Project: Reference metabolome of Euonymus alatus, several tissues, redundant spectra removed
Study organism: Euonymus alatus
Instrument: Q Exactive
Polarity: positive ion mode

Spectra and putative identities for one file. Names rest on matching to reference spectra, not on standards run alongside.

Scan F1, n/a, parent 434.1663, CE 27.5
69.0344 / 23 = C4H5O+; 81.0343 / 23 = C5H5O+; 85.0292 / 61 = C4H5O2+; 87.0084 / 24 = C3H3O3+; 97.0290 / 23 = C5H5O2+; 105.0188 / 18 = C3H5O4+; 109.0289 / 22 = C6H5O2+; 109.0654 / 24 = C7H9O+; 127.0393 / 41 = C6H7O3+; 137.0599 / 43 = C8H9O2+; 145.0499 / 19 = C6H9O4+; 169.0862 / 100 = C9H13O3+; 288.0592 / 23; 303.0508 / 24 = C15H11O7+ (loss of C3H17NO4).
-> Likely formula C18H24O11 ([M+NH4]+, ion C18H28NO11+).

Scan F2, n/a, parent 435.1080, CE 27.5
79.0550 / 6 = C6H7+; 107.0497 / 14 = C7H7O+; 121.0288 / 5 = C7H5O2+; 131.0494 / 2; 153.0185 / 9 = C7H5O4+; 165.0186 / 3; 213.0549 / 3; 258.0526 / 2; 287.0553 / 100 = C15H11O6+ (loss of C9H8O2); 288.0589 / 3; 303.0504 / 2; 435.1082 / 17 = C24H19O8+ precursor.
-> Ion formula C24H19O8+; adduct and structure open. Class: Flavonoids.

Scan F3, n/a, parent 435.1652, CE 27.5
79.0549 / 13 = C6H7+; 103.0547 / 22 = C8H7+; 107.0496 / 32 = C7H7O+; 131.0494 / 47 = C9H7O+; 145.0650 / 11 = C10H9O+; 153.0183 / 19 = C7H5O4+; 167.0705 / 46 = C9H11O3+; 172.0520 / 11 = C11H8O2+•; 181.0496 / 100 = C9H9O4+; 233.0808 / 57 = C13H13O4+; 263.0924 / 11 = C14H15O5+ (loss of C8H12O4); 273.0754 / 17; 375.0862 / 11; 417.1542 / 29 = C22H25O8+ (loss of H2O).
-> Likely formula C22H26O9 ([M+H]+, ion C22H27O9+). Class: Furanoid lignans.
Candidates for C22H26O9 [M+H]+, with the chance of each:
45% Ciwujiatone, COc1cc(C(=O)C2COC(c3cc(OC)c(O)c(OC)c3)C2CO)cc(OC)c1O
55% other

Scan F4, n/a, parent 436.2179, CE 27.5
71.0499 / 12 = C4H7O+; 73.0654 / 4 = C4H9O+; 79.0549 / 4 = C6H7+; 81.0705 / 17 = C6H9+; 85.0290 / 4; 93.0704 / 13 = C7H9+; 103.0548 / 30 = C8H7+; 104.0580 / 4; 107.0861 / 9 = C8H11+; 127.0393 / 3; 131.0493 / 69 = C9H7O+; 132.0530 / 9; 135.1170 / 17 = C10H15+; 153.1275 / 100 = C10H17O+.
-> Likely formula C19H30O10 ([M+NH4]+, ion C19H34NO10+).

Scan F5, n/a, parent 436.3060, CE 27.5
57.0708 / 8 = C4H9+; 58.0658 / 2; 70.0660 / 18 = C4H8N+; 71.0862 / 3; 88.0764 / 24 = C4H10NO+; 102.0918 / 16 = C5H12NO+; 103.0184 / 4; 135.0443 / 5 = C8H7O2+; 163.0391 / 85 = C9H7O3+; 207.0654 / 95 = C11H11O4+; 256.2637 / 62 = C16H34NO+ (loss of C9H8O4); 436.3061 / 100 = C25H42NO5+ precursor.
-> Tentative composition C25H42NO5+.

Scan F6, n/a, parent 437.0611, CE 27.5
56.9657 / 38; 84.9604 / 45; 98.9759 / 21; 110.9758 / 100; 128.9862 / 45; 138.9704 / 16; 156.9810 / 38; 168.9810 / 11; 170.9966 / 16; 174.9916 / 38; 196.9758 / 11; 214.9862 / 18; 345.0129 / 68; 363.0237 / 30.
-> No confident match or formula.

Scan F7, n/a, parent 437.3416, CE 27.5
69.0708 / 8 = C5H9+; 81.0706 / 10 = C6H9+; 95.0860 / 19 = C7H11+; 107.0862 / 12 = C8H11+; 109.1015 / 12 = C8H13+; 119.0857 / 11 = C9H11+; 121.1017 / 9 = C9H13+; 133.1013 / 11 = C10H13+; 145.1015 / 7 = C11H13+; 159.1170 / 8 = C12H15+; 173.1328 / 8 = C13H17+; 185.1334 / 8 = C14H17+; 419.3313 / 12 = C30H43O+ (loss of H2O); 437.3417 / 100 = C30H45O2+ precursor.
-> Ion formula C30H45O2+; adduct and structure open. Class: Prenol lipids.

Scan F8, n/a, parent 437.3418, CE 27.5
69.0707 / 9 = C5H9+; 81.0707 / 14 = C6H9+; 93.0705 / 8 = C7H9+; 95.0862 / 24 = C7H11+; 107.0860 / 14 = C8H11+; 109.1016 / 12 = C8H13+; 119.0859 / 8 = C9H11+; 121.1016 / 11 = C9H13+; 133.1014 / 7 = C10H13+; 135.0807 / 10 = C9H11O+; 137.0963 / 10 = C9H13O+; 145.1013 / 7 = C11H13+; 149.0963 / 16 = C10H13O+; 437.3420 / 100 = C30H45O2+ precursor.
-> Ion formula C30H45O2+; adduct and structure open.

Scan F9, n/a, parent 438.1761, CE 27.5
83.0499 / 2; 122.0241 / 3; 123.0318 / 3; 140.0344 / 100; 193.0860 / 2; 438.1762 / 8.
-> The ion is best explained as C21H28NO9+.

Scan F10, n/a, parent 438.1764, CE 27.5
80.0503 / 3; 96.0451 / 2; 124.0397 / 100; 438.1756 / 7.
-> Precursor ion composition C21H28NO9+; no structure assigned.

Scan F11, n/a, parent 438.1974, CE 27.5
69.0343 / 5 = C4H5O+; 70.0659 / 8; 73.0293 / 5 = C3H5O2+; 85.0293 / 10 = C4H5O2+; 123.0442 / 5 = C7H7O2+; 140.0464 / 5; 147.0438 / 5 = C9H7O2+; 155.0705 / 6 = C8H11O3+; 167.0706 / 100 = C9H11O3+; 170.0576 / 26 = C8H10O4+•; 181.0867 / 12 = C10H13O3+; 223.0963 / 5 = C12H15O4+; 241.1073 / 19 = C12H17O5+ (loss of C6H15NO6); 259.1183 / 13 = C12H19O6+ (loss of C6H13NO5).
-> Likely formula C18H28O11 ([M+NH4]+, ion C18H32NO11+).
Candidates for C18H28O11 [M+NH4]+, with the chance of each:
12% COc1cc(CO)cc(OC)c1OC(CO)COC1OC(CO)C(O)C(O)C1O (in silico)
88% other

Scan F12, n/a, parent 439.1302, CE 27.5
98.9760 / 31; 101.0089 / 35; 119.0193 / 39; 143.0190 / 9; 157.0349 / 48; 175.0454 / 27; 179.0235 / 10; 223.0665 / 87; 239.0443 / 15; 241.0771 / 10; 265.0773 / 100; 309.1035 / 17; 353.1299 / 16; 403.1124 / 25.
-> Unknown.

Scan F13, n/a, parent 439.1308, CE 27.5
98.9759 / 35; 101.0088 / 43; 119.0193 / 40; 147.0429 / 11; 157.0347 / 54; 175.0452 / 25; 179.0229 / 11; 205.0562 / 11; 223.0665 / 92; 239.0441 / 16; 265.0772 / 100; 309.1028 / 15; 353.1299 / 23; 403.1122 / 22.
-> No annotation.

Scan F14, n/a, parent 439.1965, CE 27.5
81.0707 / 9 = C6H9+; 91.0549 / 8 = C7H7+; 93.0703 / 8 = C7H9+; 103.0548 / 17 = C8H7+; 105.0705 / 13 = C8H9+; 107.0860 / 24 = C8H11+; 109.1016 / 9 = C8H13+; 121.1016 / 14 = C9H13+; 131.0494 / 40 = C9H7O+; 132.0527 / 17; 133.1014 / 100 = C10H13+; 137.0963 / 50 = C9H13O+; 149.1326 / 8 = C11H17+; 191.1432 / 37 = C13H19O+.
-> Ion formula C22H31O9+; adduct and structure open.

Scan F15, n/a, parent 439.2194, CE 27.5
60.0565 / 2; 72.0817 / 8 = C4H10N+; 91.0549 / 4 = C7H7+; 114.1031 / 18 = C5H12N3+; 115.0870 / 2; 119.0496 / 17 = C8H7O+; 131.1296 / 4; 147.0443 / 100 = C9H7O2+; 217.1339 / 5 = C13H17N2O+; 218.1181 / 4; 260.1398 / 7 = C14H18N3O2+ (loss of C6H13NO5); 277.1661 / 9; 439.2193 / 74 = C20H31N4O7+ precursor.
-> Likely formula C20H30N4O7 ([M+H]+, ion C20H31N4O7+).
Candidates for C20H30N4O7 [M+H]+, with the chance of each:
20% N=C(N)NCCCCNC(=O)C=Cc1ccc(OC2OC(CO)C(O)C(O)C2O)cc1 (in silico)
80% other

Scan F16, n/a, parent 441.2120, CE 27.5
67.0551 / 58 = C5H7+; 69.0343 / 47 = C4H5O+; 81.0707 / 48 = C6H9+; 83.0499 / 93 = C5H7O+; 85.0291 / 46 = C4H5O2+; 93.0705 / 49 = C7H9+; 95.0498 / 100 = C6H7O+; 95.0861 / 49 = C7H11+; 107.0860 / 46 = C8H11+; 109.1015 / 79 = C8H13+; 135.0806 / 47 = C9H11O+; 137.0962 / 69 = C9H13O+; 179.1064 / 42 = C11H15O2+; 193.1589 / 53 = C13H21O+.
-> Likely formula C22H32O9 ([M+H]+, ion C22H33O9+).

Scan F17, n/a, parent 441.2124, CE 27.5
55.0551 / 16 = C4H7+; 69.0344 / 46 = C4H5O+; 81.0343 / 54 = C5H5O+; 85.0292 / 42 = C4H5O2+; 95.0861 / 21 = C7H11+; 99.0447 / 21 = C5H7O2+; 105.0703 / 17 = C8H9+; 109.0291 / 42 = C6H5O2+; 119.0862 / 29 = C9H11+; 121.1016 / 18 = C9H13+; 127.0393 / 100 = C6H7O3+; 133.1014 / 23 = C10H13+; 175.1487 / 24 = C13H19+; 231.0502 / 23 = C9H11O7+.
-> Ion formula C22H33O9+; adduct and structure open.

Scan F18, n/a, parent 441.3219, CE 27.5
67.0552 / 15 = C5H7+; 69.0708 / 16 = C5H9+; 81.0707 / 29 = C6H9+; 95.0862 / 34 = C7H11+; 107.0861 / 21 = C8H11+; 109.1016 / 18 = C8H13+; 119.0861 / 17 = C9H11+; 121.1014 / 15 = C9H13+; 123.0810 / 33 = C8H11O+; 133.1018 / 17 = C10H13+; 179.1434 / 45 = C12H19O+; 331.2641 / 50 = C22H35O2+ (loss of C3H10O4); 349.2743 / 58 = C22H37O3+ (loss of C3H8O3); 423.3112 / 100 = C25H43O5+ (loss of H2O).
-> Likely formula C25H44O6 ([M+H]+, ion C25H45O6+).
Candidates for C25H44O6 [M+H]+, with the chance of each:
11% 2,3-dihydroxypropyl (Z)-9,10-diacetyloctadec-9-enoate, CCCCCCCCC(C(C)=O)=C(CCCCCCCC(=O)OCC(O)CO)C(C)=O
89% other

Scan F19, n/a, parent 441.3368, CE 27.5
81.0706 / 34 = C6H9+; 93.0705 / 36 = C7H9+; 95.0862 / 61 = C7H11+; 105.0703 / 33 = C8H9+; 107.0861 / 55 = C8H11+; 109.1017 / 35 = C8H13+; 119.0859 / 37 = C9H11+; 121.1015 / 51 = C9H13+; 133.1015 / 35 = C10H13+; 147.1171 / 30 = C11H15+; 149.1328 / 35 = C11H17+; 217.1590 / 85 = C15H21O+; 423.3679 / 48; 441.3337 / 100 = C29H45O3+ precursor.
-> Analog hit: Asiatic Acid | CC1CCC2(C(=O)O)CCC3(C)C(=CCC4C5(C)CC(O)C(O)C(C)(CO)C5CCC43C)C2C1C | [M+H-H2O]+ | delta -30.0106 | -CH2O. 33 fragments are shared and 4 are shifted. Ion formula C29H45O3+. The formula is firmer than the structure.

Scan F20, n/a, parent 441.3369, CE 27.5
81.0707 / 26 = C6H9+; 93.0706 / 27 = C7H9+; 95.0862 / 43 = C7H11+; 105.0703 / 18 = C8H9+; 107.0861 / 37 = C8H11+; 109.1017 / 24 = C8H13+; 119.0859 / 25 = C9H11+; 121.1016 / 33 = C9H13+; 133.1016 / 19 = C10H13+; 135.1170 / 32 = C10H15+; 165.0912 / 17; 191.1796 / 32 = C14H23+; 423.3265 / 29; 441.3361 / 100 = C29H45O3+ precursor.
-> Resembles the [M+H-H2O]+ spectrum of 3-O-acetyl-11-hydroxy-beta-boswellic acid (CC(=O)OC1CCC2(C)C(CCC3(C)C2C(O)C=C2C4C(C)C(C)CCC4(C)CCC23C)C1(C)C(=O)O, m/z 497.3625); the precursor differs by -C3H4O. 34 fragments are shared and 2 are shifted. That gives C29H45O3+. The scaffold is a hypothesis.

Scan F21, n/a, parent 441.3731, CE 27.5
69.0707 / 38 = C5H9+; 81.0706 / 39 = C6H9+; 95.0861 / 69 = C7H11+; 107.0860 / 59 = C8H11+; 109.1016 / 34 = C8H13+; 119.0859 / 64 = C9H11+; 121.1016 / 38 = C9H13+; 133.1014 / 36 = C10H13+; 135.1170 / 37 = C10H15+; 147.1170 / 30 = C11H15+; 189.1638 / 52 = C14H21+; 203.1795 / 35 = C15H23+; 423.3628 / 100 = C30H47O+ (loss of H2O); 441.3747 / 74 = C30H49O2+ precursor.
-> Ion formula C30H49O2+; adduct and structure open. Class: Prenol lipids.

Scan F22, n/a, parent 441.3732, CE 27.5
81.0706 / 32 = C6H9+; 93.0705 / 51 = C7H9+; 95.0861 / 53 = C7H11+; 105.0704 / 40 = C8H9+; 107.0860 / 70 = C8H11+; 109.1016 / 30 = C8H13+; 119.0859 / 38 = C9H11+; 121.1015 / 59 = C9H13+; 133.1014 / 33 = C10H13+; 135.1170 / 38 = C10H15+; 147.1170 / 37 = C11H15+; 149.1327 / 71 = C11H17+; 203.1797 / 89 = C15H23+; 423.3628 / 100 = C30H47O+ (loss of H2O).
-> Ion formula C30H49O2+; adduct and structure open. Class: Prenol lipids.

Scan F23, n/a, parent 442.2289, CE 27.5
57.0344 / 4 = C3H5O+; 61.0293 / 8 = C2H5O2+; 69.0343 / 19 = C4H5O+; 71.0500 / 5 = C4H7O+; 73.0293 / 5 = C3H5O2+; 81.0342 / 8 = C5H5O+; 83.0860 / 4 = C6H11+; 85.0291 / 100 = C4H5O2+; 91.0397 / 6 = C3H7O3+; 97.0290 / 25 = C5H5O2+; 109.0288 / 9 = C6H5O2+; 127.0393 / 27 = C6H7O3+; 145.0497 / 51 = C6H9O4+; 163.0603 / 20 = C6H11O5+.
-> Likely formula C18H32O11 ([M+NH4]+, ion C18H36NO11+). Class: Fatty Acyls.

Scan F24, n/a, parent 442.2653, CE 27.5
57.0344 / 17 = C3H5O+; 61.0293 / 16 = C2H5O2+; 69.0343 / 41 = C4H5O+; 73.0292 / 71 = C3H5O2+; 85.0291 / 100 = C4H5O2+; 97.0290 / 57 = C5H5O2+; 103.0547 / 13; 109.0290 / 9 = C6H5O2+; 115.0393 / 22 = C5H7O3+; 127.0392 / 30 = C6H7O3+; 131.0493 / 31; 133.0498 / 31 = C5H9O4+; 145.0497 / 50 = C6H9O4+; 163.0605 / 15 = C6H11O5+.
-> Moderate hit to 2-octoxy-6-[[(2S,3R,4S,5R)-3,4,5-trihydroxyoxan-2-yl]oxymethyl]oxane-3,4,5-triol, CCCCCCCCOC1OC(COC2OCC(O)C(O)C2O)C(O)C(O)C1O; C19H36O10 as [M+NH4]+. The formula is firmer than the structure. Belongs to Fatty Acyls.

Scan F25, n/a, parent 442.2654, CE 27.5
55.0188 / 8 = C3H3O+; 57.0345 / 15 = C3H5O+; 61.0294 / 15 = C2H5O2+; 69.0344 / 32 = C4H5O+; 73.0293 / 62 = C3H5O2+; 85.0292 / 100 = C4H5O2+; 97.0291 / 54 = C5H5O2+; 109.0290 / 8 = C6H5O2+; 115.0395 / 22 = C5H7O3+; 127.0393 / 31 = C6H7O3+; 133.0500 / 30 = C5H9O4+; 145.0498 / 49 = C6H9O4+; 163.0606 / 19 = C6H11O5+; 241.0707 / 6 = C11H13O6+.
-> C19H36O10, seen as [M+NH4]+. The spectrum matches 2-octoxy-6-[[(2S,3R,4S,5R)-3,4,5-trihydroxyoxan-2-yl]oxymethyl]oxane-3,4,5-triol, OC1C(O)C(COC2OCC(O)C(O)C2O)OC(OCCCCCCCC)C1O (MSI level 2). A positional isomer or stereoisomer could give the same spectrum. (Fatty Acyls)

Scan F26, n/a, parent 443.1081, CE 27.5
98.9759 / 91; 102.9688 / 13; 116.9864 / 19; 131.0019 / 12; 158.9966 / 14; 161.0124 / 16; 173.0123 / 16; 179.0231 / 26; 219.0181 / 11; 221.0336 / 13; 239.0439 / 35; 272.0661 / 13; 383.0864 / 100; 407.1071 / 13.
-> No annotation.

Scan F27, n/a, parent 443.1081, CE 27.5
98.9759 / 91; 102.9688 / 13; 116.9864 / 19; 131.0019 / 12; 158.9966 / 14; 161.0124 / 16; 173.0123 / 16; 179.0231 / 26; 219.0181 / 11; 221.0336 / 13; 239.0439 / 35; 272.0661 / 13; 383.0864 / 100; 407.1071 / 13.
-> Unknown.

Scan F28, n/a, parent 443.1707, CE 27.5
57.0344 / 2; 69.0344 / 4; 81.0343 / 5 = C5H5O+; 83.0499 / 3; 103.0547 / 41 = C8H7+; 111.0443 / 2; 129.0548 / 7 = C6H9O3+; 131.0494 / 100 = C9H7O+; 277.1074 / 6 = C15H17O5+ (loss of C9H10O3).
-> Best formula C24H26O8 as [M+H]+; not identified further.

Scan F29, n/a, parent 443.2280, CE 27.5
55.0552 / 32 = C4H7+; 69.0344 / 27 = C4H5O+; 83.0499 / 37 = C5H7O+; 85.0291 / 74 = C4H5O2+; 95.0498 / 18 = C6H7O+; 97.0291 / 22 = C5H5O2+; 101.0603 / 25 = C5H9O2+; 105.0705 / 20 = C8H9+; 119.0860 / 21 = C9H11+; 147.0806 / 24 = C10H11O+; 163.1120 / 100 = C11H15O+; 181.1226 / 32 = C11H17O2+; 263.1646 / 46 = C16H23O3+ (loss of C6H12O6); 281.1757 / 21 = C16H25O4+ (loss of C6H10O5).
-> Ion formula C22H35O9+; adduct and structure open.

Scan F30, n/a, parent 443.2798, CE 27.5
67.0552 / 44 = C5H7+; 79.0550 / 65 = C6H7+; 81.0707 / 73 = C6H9+; 83.0498 / 45 = C5H7O+; 91.0551 / 67 = C7H7+; 93.0705 / 84 = C7H9+; 95.0862 / 78 = C7H11+; 105.0704 / 64 = C8H9+; 107.0861 / 100 = C8H11+; 109.1018 / 58 = C8H13+; 119.0860 / 65 = C9H11+; 121.1015 / 62 = C9H13+; 137.0963 / 45 = C9H13O+; 145.1013 / 75 = C11H13+.
-> Ion formula C27H39O5+; adduct and structure open.

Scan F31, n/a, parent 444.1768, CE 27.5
169.0761 / 38 = C11H9N2+; 195.0556 / 26 = C12H7N2O+; 197.0712 / 26 = C12H9N2O+; 213.0661 / 22 = C12H9N2O2+; 225.0659 / 49 = C13H9N2O2+; 239.0818 / 28 = C14H11N2O2+; 271.0714 / 31 = C14H11N2O4+ (loss of C8H15NO3); 285.0875 / 30 = C15H13N2O4+ (loss of C7H13NO3); 295.0717 / 34 = C16H11N2O4+ (loss of C6H15NO3); 313.0820 / 40 = C16H13N2O5+ (loss of C6H13NO2); 384.1558 / 49 = C20H22N3O5+ (loss of C2H4O2); 398.1717 / 25 = C21H24N3O5+ (loss of CH2O2); 426.1666 / 45 = C22H24N3O6+ (loss of H2O); 444.1769 / 100 = C22H26N3O7+ precursor.
-> Likely formula C22H25N3O7 ([M+H]+, ion C22H26N3O7+).

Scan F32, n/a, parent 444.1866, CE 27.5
69.0342 / 7 = C4H5O+; 81.0340 / 3; 85.0291 / 11 = C4H5O2+; 97.0290 / 5 = C5H5O2+; 117.0575 / 4; 132.0810 / 22 = C9H10N+; 145.0510 / 4; 160.0759 / 41 = C10H10NO+; 178.0864 / 61 = C10H12NO2+; 206.0812 / 100 = C11H12NO3+; 224.0919 / 8 = C11H14NO4+; 264.1231 / 33 = C14H18NO4+ (loss of C6H12O6); 282.1336 / 90 = C14H20NO5+ (loss of C6H10O5); 426.1755 / 6 = C20H28NO9+ (loss of H2O).
-> Ion formula C20H30NO10+; adduct and structure open.

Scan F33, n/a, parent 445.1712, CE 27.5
69.0345 / 7 = C4H5O+; 85.0292 / 11 = C4H5O2+; 91.0543 / 5 = C7H7+; 93.0705 / 7 = C7H9+; 97.0291 / 5 = C5H5O2+; 105.0706 / 7 = C8H9+; 107.0861 / 21 = C8H11+; 109.0290 / 5 = C6H5O2+; 127.0392 / 9 = C6H7O3+; 133.1015 / 22 = C10H13+; 135.1171 / 18 = C10H15+; 161.0963 / 10 = C11H13O+; 179.1068 / 31 = C11H15O2+; 197.1176 / 100 = C11H17O3+.
-> Likely formula C20H28O11 ([M+H]+, ion C20H29O11+).
Candidates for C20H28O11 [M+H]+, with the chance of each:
11% CC1(C)CC(OC2OC(COC(=O)CC(=O)O)C(O)C(O)C2O)CC2(C)OC(=O)C=C12 (in silico)
89% other
